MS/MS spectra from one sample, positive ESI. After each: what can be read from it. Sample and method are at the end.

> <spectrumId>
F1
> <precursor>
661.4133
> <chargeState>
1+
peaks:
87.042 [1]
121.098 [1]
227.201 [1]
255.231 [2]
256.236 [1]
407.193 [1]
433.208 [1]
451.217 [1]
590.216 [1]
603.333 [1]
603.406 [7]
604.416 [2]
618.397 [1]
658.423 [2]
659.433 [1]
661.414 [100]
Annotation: Ion C32H62NaO12+, likely [M+Na]+ of C32H62O12; structure open. It comes off at 6.8 min.
Assigned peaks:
- 227.201: C14H27O2+
- 255.231: C16H31O2+
- 407.193: C18H31O10+
- 451.217: C20H35O11+
- 603.333: C28H52NaO12+ (C4H10 lost)
- 661.414: C32H62NaO12+ (precursor)
Structure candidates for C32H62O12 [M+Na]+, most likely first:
- CCCCCCCCCCCCCC(=O)OCCOCCOCCOCCOCCOCCOCCOCCOCC(=O)O (in silico): 0.23
- other: 0.77

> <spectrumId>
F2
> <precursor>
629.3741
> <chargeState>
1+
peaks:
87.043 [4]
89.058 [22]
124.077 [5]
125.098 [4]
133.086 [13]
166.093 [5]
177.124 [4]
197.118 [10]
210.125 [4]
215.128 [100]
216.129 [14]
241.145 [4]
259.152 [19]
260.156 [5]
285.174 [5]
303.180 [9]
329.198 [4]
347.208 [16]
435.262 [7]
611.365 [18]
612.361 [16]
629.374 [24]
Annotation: Ion C29H57O14+, likely [M+H]+ of C29H56O14; structure open. It comes off at 3.9 min.
Assigned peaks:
- 133.086: C6H13O3+
- 197.118: C11H17O3+
- 215.128: C11H19O4+
- 259.152: C13H23O5+
- 303.180: C15H27O6+
- 347.208: C17H31O7+
- 611.365: C29H55O13+ (H2O lost)
- 629.374: C29H57O14+ (precursor)
Structure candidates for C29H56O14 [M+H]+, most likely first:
- O=C(O)CCCCCCCC(=O)OCCOCCOCCOCCOCCOCCOCCOCCOCCOCCO (in silico): 0.20
- other: 0.80

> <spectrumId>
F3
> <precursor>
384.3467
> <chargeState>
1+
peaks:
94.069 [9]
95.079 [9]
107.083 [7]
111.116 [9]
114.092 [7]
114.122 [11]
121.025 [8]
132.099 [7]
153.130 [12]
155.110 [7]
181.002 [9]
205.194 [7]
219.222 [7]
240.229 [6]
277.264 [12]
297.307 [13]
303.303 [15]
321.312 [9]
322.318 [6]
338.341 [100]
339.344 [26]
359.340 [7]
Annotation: The ion is C23H46NO3+. It comes off at 7.7 min.
Assigned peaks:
- 111.116: C8H15+
- 114.092: C6H12NO+
- 205.194: C15H25+
- 303.303: C22H39+ (CH7NO3 lost)
- 338.341: C22H44NO+ (CH2O2 lost)

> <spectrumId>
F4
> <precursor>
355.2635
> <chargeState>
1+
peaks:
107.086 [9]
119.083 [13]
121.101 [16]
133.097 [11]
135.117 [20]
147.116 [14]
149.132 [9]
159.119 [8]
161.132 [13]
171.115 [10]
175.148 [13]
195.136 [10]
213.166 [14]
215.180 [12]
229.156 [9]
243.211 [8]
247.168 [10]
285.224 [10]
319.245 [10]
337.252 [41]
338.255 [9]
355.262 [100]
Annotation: The ion is C24H35O2+. Possibly formed in the source. It comes off at 5.4 min.
Assigned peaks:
- 121.101: C9H13+
- 135.117: C10H15+
- 147.116: C11H15+
- 149.132: C11H17+
- 161.132: C12H17+
- 175.148: C13H19+
- 215.180: C16H23+
- 243.211: C18H27+
- 247.168: C16H23O2+
- 337.252: C24H33O+ (H2O lost)
- 355.262: C24H35O2+ (precursor)

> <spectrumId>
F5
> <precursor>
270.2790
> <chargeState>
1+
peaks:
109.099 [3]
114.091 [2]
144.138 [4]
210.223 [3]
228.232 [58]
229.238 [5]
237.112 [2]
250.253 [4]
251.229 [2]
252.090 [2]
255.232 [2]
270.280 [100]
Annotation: Ion C17H36NO+, likely [M+H]+ of C17H35NO; structure open. It comes off at 7.3 min.
Assigned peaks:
- 144.138: C8H18NO+
- 228.232: C14H30NO+ (C3H6 lost)
- 270.280: C17H36NO+ (precursor)

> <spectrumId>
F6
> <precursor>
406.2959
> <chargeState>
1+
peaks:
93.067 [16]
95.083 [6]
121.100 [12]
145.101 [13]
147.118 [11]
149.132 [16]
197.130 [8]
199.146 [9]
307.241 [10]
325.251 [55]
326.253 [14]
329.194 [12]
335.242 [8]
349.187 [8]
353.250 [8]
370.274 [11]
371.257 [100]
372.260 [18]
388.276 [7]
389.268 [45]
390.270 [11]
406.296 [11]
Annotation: Ion C24H40NO4+, likely [M+NH4]+ of C24H36O4; structure open. Class: Steroids and steroid derivatives. It comes off at 5.1 min.
Assigned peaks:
- 121.100: C9H13+
- 145.101: C11H13+
- 149.132: C11H17+
- 307.241: C23H31+ (CH9NO4 lost)
- 325.251: C23H33O+ (CH7NO3 lost)
- 370.274: C24H36NO2+ (2 H2O lost)
- 371.257: C24H35O3+ (H2O + NH3 lost)
- 389.268: C24H37O4+ (NH3 lost)
- 406.296: C24H40NO4+ (precursor)
Structure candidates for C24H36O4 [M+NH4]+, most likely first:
- 3,12-Diketocholanic acid, CC(CCC(=O)O)C1CCC2C3CCC4CC(=O)CCC4(C)C3CC(=O)C12C: 0.40
- 3,7-Diketocholanic acid, CC(CCC(=O)O)C1CCC2C3C(=O)CC4CC(=O)CCC4(C)C3CCC12C: 0.03
- other: 0.57

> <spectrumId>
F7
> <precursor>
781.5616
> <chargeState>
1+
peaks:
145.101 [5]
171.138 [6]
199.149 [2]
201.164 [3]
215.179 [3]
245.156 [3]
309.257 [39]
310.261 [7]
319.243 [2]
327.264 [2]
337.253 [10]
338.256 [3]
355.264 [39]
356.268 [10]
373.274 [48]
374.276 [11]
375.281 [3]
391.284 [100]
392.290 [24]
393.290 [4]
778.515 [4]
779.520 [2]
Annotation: The ion is C48H77O8+. It comes off at 5.0 min.
Assigned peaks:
- 145.101: C11H13+
- 171.138: C10H19O2+
- 309.257: C23H33+
- 337.253: C24H33O+
- 355.264: C24H35O2+
- 373.274: C24H37O3+
- 391.284: C24H39O4+

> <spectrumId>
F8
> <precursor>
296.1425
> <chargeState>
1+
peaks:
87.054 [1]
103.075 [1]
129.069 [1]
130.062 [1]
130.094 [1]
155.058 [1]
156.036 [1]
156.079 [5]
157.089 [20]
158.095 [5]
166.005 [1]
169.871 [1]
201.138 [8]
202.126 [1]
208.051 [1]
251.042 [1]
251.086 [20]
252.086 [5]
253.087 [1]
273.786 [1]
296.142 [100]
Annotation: [M+H]+ of sumatriptan (C14H21N3O2S); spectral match. CNS(=O)(=O)Cc1ccc2[nH]cc(CCN(C)C)c2c1. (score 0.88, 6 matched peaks). It comes off at 2.1 min.
Assigned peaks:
- 157.089: C11H11N+•
- 201.138: C13H17N2+ (*Cc1ccc2[nH]cc(CCN(C)C)c2c1)
- 251.086: C12H15N2O2S+ (C2H7N lost)
- 296.142: C14H22N3O2S+ (precursor)

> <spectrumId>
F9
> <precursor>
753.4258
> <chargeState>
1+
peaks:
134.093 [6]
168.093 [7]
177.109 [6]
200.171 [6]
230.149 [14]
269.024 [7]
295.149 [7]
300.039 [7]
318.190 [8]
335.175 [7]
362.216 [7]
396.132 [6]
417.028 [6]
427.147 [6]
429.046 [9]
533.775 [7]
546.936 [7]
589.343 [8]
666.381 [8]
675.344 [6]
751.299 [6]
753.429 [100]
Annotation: Formula only (level 4): C42H53FN8O4, [M+H]+. It comes off at 4.2 min.
Assigned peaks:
- 134.093: C4H12N3O2+
- 168.093: C8H11FN3+
- 230.149: C10H20N3O3+
- 427.147: C26H20FN2O3+
- 666.381: C40H49FN5O3+ (C2H5N3O lost)
- 675.344: C40H44FN6O3+ (C2H10N2O lost)
- 753.429: C42H54FN8O4+ (precursor)

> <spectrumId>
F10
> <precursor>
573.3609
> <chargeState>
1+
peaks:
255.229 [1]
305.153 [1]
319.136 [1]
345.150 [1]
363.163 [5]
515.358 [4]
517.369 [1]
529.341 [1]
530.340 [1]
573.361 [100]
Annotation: Ion C28H54NaO10+, likely [M+Na]+ of C28H54O10; structure open. It comes off at 6.9 min.
Assigned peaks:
- 345.150: C14H26NaO8+
- 517.369: C26H54NaO8+ (C2O2 lost)
- 573.361: C28H54NaO10+ (precursor)
Structure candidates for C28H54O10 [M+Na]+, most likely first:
- CCCCCCCCCCCCCC(=O)OCCOCCOCCOCCOCCOCCOCC(=O)O (in silico): 0.21
- other: 0.79

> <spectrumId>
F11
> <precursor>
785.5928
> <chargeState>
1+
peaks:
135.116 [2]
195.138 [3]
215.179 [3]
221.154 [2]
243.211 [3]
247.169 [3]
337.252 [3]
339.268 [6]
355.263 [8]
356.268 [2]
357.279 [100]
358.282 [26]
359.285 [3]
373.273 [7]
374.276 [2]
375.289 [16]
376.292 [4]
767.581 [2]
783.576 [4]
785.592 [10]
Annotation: The ion is C48H81O8+. It comes off at 5.4 min.
Assigned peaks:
- 339.268: C24H35O+
- 355.263: C24H35O2+
- 357.279: C24H37O2+
- 373.273: C24H37O3+
- 375.289: C24H39O3+
- 785.592: C48H81O8+ (precursor)

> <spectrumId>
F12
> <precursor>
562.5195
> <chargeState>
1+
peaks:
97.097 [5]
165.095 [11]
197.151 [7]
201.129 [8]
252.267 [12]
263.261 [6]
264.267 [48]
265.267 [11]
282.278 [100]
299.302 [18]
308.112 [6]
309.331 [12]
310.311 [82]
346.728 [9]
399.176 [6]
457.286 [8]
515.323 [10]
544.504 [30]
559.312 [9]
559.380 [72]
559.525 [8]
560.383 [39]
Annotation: ceramide; Cer 18:1;O2/18:2; C36H67NO3; [M+H]+. It comes off at 9.5 min.
Assigned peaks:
- 252.267: C17H34N+
- 264.267: C18H34N+
- 282.278: C18H36NO+
- 310.311: C20H40NO+
- 544.504: C36H66NO2+ (H2O lost)

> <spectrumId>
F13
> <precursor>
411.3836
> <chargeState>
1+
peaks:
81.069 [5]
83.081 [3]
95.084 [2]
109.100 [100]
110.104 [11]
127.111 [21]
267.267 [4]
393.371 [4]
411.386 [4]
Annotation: The ion is C26H51O3+. It comes off at 8.3 min.
Assigned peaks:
- 81.069: C6H9+
- 109.100: C8H13+
- 127.111: C8H15O+
- 267.267: C18H35O+
- 393.371: C26H49O2+ (H2O lost)
- 411.386: C26H51O3+ (precursor)

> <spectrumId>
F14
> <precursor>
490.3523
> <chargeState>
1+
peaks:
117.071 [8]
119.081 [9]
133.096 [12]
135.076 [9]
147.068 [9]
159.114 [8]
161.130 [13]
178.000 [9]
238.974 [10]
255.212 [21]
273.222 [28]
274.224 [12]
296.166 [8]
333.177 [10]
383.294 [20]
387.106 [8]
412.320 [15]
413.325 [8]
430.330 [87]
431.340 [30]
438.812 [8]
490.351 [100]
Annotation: The ion is C29H48NO5+. It comes off at 4.3 min.
Assigned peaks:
- 147.068: C9H9NO+•
- 273.222: C19H29O+
- 383.294: C26H39O2+
- 412.320: C27H42NO2+ (C2H6O3 lost)
- 413.325: C24H45O5+ (C5H3N lost)
- 430.330: C27H44NO3+ (C2H4O2 lost)
- 431.340: C27H45NO3+•
- 490.351: C29H48NO5+ (precursor)

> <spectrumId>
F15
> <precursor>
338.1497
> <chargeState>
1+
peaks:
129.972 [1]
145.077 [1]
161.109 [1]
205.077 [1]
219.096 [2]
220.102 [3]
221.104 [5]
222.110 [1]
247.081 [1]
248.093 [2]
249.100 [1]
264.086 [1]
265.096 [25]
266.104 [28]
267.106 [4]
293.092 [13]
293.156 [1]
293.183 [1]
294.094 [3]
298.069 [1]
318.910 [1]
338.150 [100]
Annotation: Putatively Zolpidem carboxylic acid (C19H19N3O3, [M+H]+): Cc1ccc2nc(-c3ccc(C(=O)O)cc3)c(CC(=O)N(C)C)n2c1. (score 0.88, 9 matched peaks). It comes off at 2.6 min.
Assigned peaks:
- 221.104: C12H15NO3+•
- 265.096: C16H13N2O2+ (*Cc1c(-c2ccc(C(=O)O)cc2)nc2ccc(C)cn12)
- 266.104: C16H14N2O2+•
- 293.092: C17H13N2O3+ (C2H7N lost)
- 338.150: C19H20N3O3+ (precursor)

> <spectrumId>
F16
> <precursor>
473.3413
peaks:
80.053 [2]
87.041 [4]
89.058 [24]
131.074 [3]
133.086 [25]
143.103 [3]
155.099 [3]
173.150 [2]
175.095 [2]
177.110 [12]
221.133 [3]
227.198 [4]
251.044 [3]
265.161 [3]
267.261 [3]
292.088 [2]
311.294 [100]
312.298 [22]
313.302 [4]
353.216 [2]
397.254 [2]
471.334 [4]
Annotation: No annotation. It comes off at 7.9 min.

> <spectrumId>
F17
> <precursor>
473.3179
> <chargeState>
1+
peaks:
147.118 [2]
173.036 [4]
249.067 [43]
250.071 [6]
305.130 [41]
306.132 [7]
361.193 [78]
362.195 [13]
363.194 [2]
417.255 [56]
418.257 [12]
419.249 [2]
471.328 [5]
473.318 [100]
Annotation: Ion C29H46O3P+, likely [M+H]+ of C29H45O3P; structure open. Class: Benzene and substituted derivatives. It comes off at 8.3 min.
Assigned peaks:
- 173.036: C7H10O3P+
- 249.067: C13H14O3P+
- 305.130: C17H22O3P+
- 361.193: C21H30O3P+
- 417.255: C25H38O3P+ (C4H8 lost)
- 473.318: C29H46O3P+ (precursor)
Structure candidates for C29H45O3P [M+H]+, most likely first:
- CC(C)(C)c1ccc(OP(C)(=O)Oc2ccc(C(C)(C)C)cc2C(C)(C)C)c(C(C)(C)C)c1: 0.25
- bis(2,4-ditert-butylphenyl) methyl phosphite, COP(Oc1ccc(C(C)(C)C)cc1C(C)(C)C)Oc1ccc(C(C)(C)C)cc1C(C)(C)C: 0.14
- Cc1cc(C(C)(C)C)c(OP(O)Oc2ccc(C(C)(C)C)cc2C(C)(C)C)c(C(C)(C)C)c1: 0.11
- other: 0.50

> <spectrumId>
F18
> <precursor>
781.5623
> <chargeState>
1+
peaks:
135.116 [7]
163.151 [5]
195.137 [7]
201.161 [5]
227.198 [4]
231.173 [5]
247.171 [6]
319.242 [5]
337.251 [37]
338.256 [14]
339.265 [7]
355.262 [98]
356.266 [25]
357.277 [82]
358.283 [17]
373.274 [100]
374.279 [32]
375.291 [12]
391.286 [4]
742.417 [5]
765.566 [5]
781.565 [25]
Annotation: The ion is C48H77O8+. It comes off at 5.4 min.
Assigned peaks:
- 135.116: C10H15+
- 195.137: C12H19O2+
- 231.173: C16H23O+
- 319.242: C24H31+
- 337.251: C24H33O+
- 355.262: C24H35O2+
- 357.277: C24H37O2+
- 373.274: C24H37O3+
- 375.291: C24H39O3+
- 781.565: C48H77O8+ (precursor)

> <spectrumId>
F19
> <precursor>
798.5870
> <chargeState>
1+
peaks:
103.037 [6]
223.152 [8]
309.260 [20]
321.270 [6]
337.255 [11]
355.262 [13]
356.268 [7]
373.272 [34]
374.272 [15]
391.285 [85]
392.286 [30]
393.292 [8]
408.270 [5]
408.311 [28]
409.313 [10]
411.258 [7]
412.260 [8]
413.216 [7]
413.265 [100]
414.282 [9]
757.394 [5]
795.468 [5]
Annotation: The ion is C48H80NO8+. Another ion of the same compound would help confirm this. It comes off at 5.1 min.
Assigned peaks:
- 355.262: C24H35O2+
- 373.272: C24H37O3+
- 391.285: C24H39O4+
- 408.311: C24H42NO4+
- 413.216: C21H33O8+
- 413.265: C26H37O4+
- 414.282: C22H40NO6+

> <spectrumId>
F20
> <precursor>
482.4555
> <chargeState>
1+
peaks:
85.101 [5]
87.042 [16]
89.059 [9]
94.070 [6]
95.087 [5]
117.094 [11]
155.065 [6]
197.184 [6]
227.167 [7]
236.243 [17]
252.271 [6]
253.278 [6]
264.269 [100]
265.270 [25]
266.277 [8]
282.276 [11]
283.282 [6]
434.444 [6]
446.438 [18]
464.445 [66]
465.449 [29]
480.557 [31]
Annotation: Level 3: Cer 18:1;O2/12:0 | C30H59NO3 | [M+H]+. It comes off at 8.8 min.
Assigned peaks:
- 85.101: C6H13+
- 264.269: C18H34N+
- 464.445: C30H58NO2+ (H2O lost)

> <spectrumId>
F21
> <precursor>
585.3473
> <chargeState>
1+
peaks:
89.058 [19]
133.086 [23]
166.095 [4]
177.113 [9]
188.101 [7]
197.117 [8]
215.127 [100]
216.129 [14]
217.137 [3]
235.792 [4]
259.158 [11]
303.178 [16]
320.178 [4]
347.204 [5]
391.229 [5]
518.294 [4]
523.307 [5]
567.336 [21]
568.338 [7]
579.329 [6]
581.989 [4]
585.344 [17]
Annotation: Ion C27H53O13+, likely [M+H]+ of C27H52O13; structure open. It comes off at 3.9 min.
Assigned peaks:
- 133.086: C6H13O3+
- 197.117: C11H17O3+
- 215.127: C11H19O4+
- 303.178: C15H27O6+
- 347.204: C17H31O7+
- 523.307: C25H47O11+ (C2H6O2 lost)
- 567.336: C27H51O12+ (H2O lost)
- 585.344: C27H53O13+ (precursor)
Structure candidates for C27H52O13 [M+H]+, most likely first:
- O=C(O)CCCCCCCC(=O)OCCOCCOCCOCCOCCOCCOCCOCCOCCO (in silico): 0.17
- O=C(CCCCCCCC(=O)OCCOCCOCCOCCOCCO)OCCOCCOCCOCCO (in silico): 0.04
- other: 0.79

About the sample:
Organism or sample type: Homo sapiens
Acquired on: maXis
Study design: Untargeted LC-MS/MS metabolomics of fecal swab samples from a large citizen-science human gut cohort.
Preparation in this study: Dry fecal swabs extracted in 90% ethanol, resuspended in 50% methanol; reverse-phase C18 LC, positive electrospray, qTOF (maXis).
Material: feces
Clinical group: healthy
Extract: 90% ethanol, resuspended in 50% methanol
Dataset: AmericanGut3K dataset
